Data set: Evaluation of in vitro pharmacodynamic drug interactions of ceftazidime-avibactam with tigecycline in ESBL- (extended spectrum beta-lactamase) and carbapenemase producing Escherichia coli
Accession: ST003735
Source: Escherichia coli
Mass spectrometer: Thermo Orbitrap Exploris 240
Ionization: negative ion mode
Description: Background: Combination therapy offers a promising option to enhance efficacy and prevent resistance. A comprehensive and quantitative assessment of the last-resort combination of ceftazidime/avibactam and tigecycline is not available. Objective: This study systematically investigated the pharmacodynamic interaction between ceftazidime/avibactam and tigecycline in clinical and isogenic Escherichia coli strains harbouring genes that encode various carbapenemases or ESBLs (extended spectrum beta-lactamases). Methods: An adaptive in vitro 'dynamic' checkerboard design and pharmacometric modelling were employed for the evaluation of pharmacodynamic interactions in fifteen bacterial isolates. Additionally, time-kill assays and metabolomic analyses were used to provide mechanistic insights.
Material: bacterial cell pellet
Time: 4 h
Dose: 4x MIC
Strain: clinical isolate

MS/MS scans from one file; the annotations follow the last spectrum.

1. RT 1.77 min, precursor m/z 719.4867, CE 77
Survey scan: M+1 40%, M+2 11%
#1 78.9591 | 19 (O3P-)
#2 152.9961 | 9 (C3H6O5P-)
#3 171.0069 | 3
#4 253.2174 | 100 (C16H29O2-)
#5 255.2332 | 38 (C16H31O2-)
#6 281.2473 | 5
#7 282.2513 | 4
#8 283.2570 | 2
#9 483.2734 | 2
#10 719.4875 | 4 (C38H72O10P- precursor)
2. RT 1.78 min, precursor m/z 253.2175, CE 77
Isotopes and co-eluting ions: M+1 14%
#1 139.0515 | 3
#2 190.7947 | 2
#3 209.1546 | 12 (C13H21O2- (loss of C3H8))
#4 243.8504 | 2
#5 253.2176 | 100 (C16H29O2- precursor)
3. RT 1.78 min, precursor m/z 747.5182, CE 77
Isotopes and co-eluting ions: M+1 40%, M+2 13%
#1 78.9591 | 26 (O3P-)
#2 152.9958 | 12 (C3H6O5P-)
#3 171.0066 | 3
#4 253.2174 | 7 (C16H29O2-)
#5 254.2218 | 3
#6 255.2333 | 36 (C16H31O2-)
#7 281.2082 | 2
#8 281.2486 | 100 (C18H33O2-)
#9 465.2612 | 2
#10 483.2722 | 2
#11 747.5166 | 4 (C40H76O10P- precursor)
4. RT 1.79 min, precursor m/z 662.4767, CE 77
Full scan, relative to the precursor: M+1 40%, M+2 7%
#1 78.9591 | 16 (O3P-)
#2 140.0118 | 5 (C2H7NO4P-)
#3 227.2017 | 100 (C14H27O2-)
#4 255.2332 | 41 (C16H31O2-)
#5 255.2675 | 2
#6 452.2775 | 3
5. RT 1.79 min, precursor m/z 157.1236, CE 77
#1 57.9759 | 13
#2 59.0139 | 72 (C2H3O2- (loss of C7H14))
#3 112.9225 | 17
#4 124.8754 | 8
#5 139.0765 | 7
#6 145.8667 | 7
#7 157.1237 | 100 (C9H17O2- precursor)
6. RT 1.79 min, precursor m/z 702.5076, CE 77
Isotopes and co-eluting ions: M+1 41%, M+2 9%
#1 78.9591 | 20 (O3P-)
#2 140.0120 | 7 (C2H7NO4P-)
#3 196.0389 | 3
#4 241.2186 | 2
#5 253.2183 | 6 (C16H29O2-)
#6 255.2335 | 39 (C16H31O2-)
#7 267.1958 | 3
#8 267.2330 | 100 (C17H31O2-)
#9 269.2489 | 2
#10 281.2490 | 4
7. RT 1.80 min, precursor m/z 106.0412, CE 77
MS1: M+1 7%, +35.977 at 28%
#1 41.0146 | 59
#2 64.0195 | 10 (C4H2N- (loss of CH2N2))
#3 65.0146 | 14 (C3HN2- (loss of C2H3N))
#4 106.0412 | 100 (C5H4N3- precursor)
8. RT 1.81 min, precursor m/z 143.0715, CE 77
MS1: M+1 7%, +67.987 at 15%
#1 56.0505 | 31
#2 59.0141 | 29 (C2H3O2- (loss of C5H8O))
#3 99.0819 | 76 (C6H11O- (loss of CO2))
#4 143.0716 | 100 (C7H11O3- precursor)
9. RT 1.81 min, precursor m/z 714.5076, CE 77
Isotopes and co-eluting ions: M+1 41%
#1 78.9591 | 16 (O3P-)
#2 140.0121 | 5 (C2H7NO4P-)
#3 196.0383 | 3
#4 253.2174 | 100 (C16H29O2-)
#5 281.2487 | 42 (C18H33O2-)
10. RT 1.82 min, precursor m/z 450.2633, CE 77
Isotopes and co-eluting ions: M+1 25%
#1 59.0143 | 3
#2 70.9723 | 2
#3 78.9593 | 28 (O3P-)
#4 140.0126 | 3
#5 152.9966 | 5 (C3H6O5P-)
#6 196.0396 | 6
#7 253.2176 | 100 (C16H29O2-)
#8 256.2837 | 3
11. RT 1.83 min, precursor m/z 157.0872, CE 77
#1 59.0139 | 100 (C2H3O2- (loss of C6H10O))
#2 97.0661 | 14 (C6H9O- (loss of C2H4O2))
#3 112.9227 | 19
#4 113.0611 | 16 (C6H9O2- (loss of C2H4O))
#5 113.0980 | 12 (C7H13O- (loss of CO2))
#6 139.0767 | 13 (C8H11O2- (loss of H2O))
#7 157.0874 | 29 (C8H13O3- precursor)
12. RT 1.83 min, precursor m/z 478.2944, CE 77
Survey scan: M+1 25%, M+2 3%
#1 61.9887 | 5
#2 78.9593 | 18 (O3P-)
#3 140.0118 | 4
#4 196.0383 | 8 (C5H11NO5P-)
#5 214.0492 | 2
#6 281.2491 | 100 (C18H33O2-)
#7 281.2891 | 4
#8 328.1088 | 2
#9 466.2345 | 2

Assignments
1 (719.4867): Level 3: PG 16:0_16:1 | C38H73O10P | [M-H]-. Double-bond positions are not determined.
2 (253.2175): Composition C16H29O2-; not identified further. May be an in-source fragment.
3 (747.5182): Level 3: PG 16:0_18:1 | C40H77O10P | [M-H]-. Chain lengths come from the fragments; sn-positions and double-bond positions are open.
4 (662.4767): Fragments are those of a phosphatidylethanolamine. Mass fits PE 14:0_16:0, C35H70NO8P, as [M-H]-.
5 (157.1236): C9H17O2-; most likely C9H18O2 as [M-H]-. No structure assigned.
Candidates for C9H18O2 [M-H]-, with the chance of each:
  Heptyl acetate, CCCCCCCOC(C)=O 0.21
  other 0.79
6 (702.5076): Lipid: PE 16:0_17:1 (C38H74NO8P, [M-H]-).
7 (106.0412): C5H4N3-; most likely C5H5N3 as [M-H]-. No structure assigned.
Candidates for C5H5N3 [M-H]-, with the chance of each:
  5-ethynyl-1H-imidazol-2-amine, C#Cc1cnc(N)[nH]1 0.11
  CC(CC#N)=NC#N (in silico) 0.04
  other 0.85
8 (143.0715): Composition C7H11O3-; not identified further.
9 (714.5076): Head-group and chain ions give phosphatidylethanolamine: PE 16:1_18:1, C39H74NO8P, [M-H]-.
10 (450.2633): Lipid: LPE 16:1 (C21H42NO7P, [M-H]-). The chain is known only by its carbons and double bonds.
11 (157.0872): Composition C8H13O3-; not identified further.
12 (478.2944): Lipid: LPE 18:1 (C23H46NO7P, [M-H]-). The chain is known only by its carbons and double bonds.
